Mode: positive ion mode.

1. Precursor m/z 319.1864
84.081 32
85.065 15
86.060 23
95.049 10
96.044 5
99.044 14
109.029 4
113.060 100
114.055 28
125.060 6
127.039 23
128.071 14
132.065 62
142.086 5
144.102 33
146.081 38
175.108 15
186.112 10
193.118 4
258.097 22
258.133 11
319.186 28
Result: Formula only (level 4): C14H26N2O6, [M+H]+. Elutes at 1.1 min.

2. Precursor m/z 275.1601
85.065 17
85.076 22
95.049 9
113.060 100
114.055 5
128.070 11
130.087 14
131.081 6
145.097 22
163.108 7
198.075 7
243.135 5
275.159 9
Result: Likely formula C12H22N2O5 ([M+H]+, ion C12H23N2O5+). Elutes at 1.1 min.
Possible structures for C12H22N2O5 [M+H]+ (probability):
COC(=O)C(N)CCCN(O)C(=O)C=C(C)CCO (in silico): 0.19
not listed: 0.81

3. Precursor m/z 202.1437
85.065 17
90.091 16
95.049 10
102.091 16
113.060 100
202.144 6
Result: Ion formula C10H20NO3+; adduct and structure open. Elutes at 1.1 min.
Possible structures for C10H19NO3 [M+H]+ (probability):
CC(=O)CCCC(=O)OCC(C)(C)N (in silico): 0.07
CC(=CC(=O)NCCCCO)CCO (in silico): 0.04
not listed: 0.89

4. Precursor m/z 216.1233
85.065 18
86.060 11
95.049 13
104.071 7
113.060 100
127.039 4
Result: Fragments: 127.039 C6H7O3+, 113.060 C6H9O2+, 104.071 C4H10NO2+, 95.049 C6H7O+, 86.060 C4H8NO+, 85.065 C5H9O+. Ion formula C10H18NO4+; adduct and structure open. Elutes at 1.1 min.

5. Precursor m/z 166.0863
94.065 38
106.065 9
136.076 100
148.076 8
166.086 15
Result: Assigned ions: 148.076 C9H10NO+, 136.076 C8H10NO+, 106.065 C7H8N+, 94.065 C6H8N+. Ion formula C9H12NO2+; adduct and structure open. Elutes at 1.1 min.

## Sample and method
Source: Eutypa lata
MS platform: Q Exactive
Preparation in this study: Fungal culture extracts analysed by LC-MS on a Q Exactive.
This injection: extract: culture extract; treatment: iron added
Data set: Fungal siderophores with iron-addition
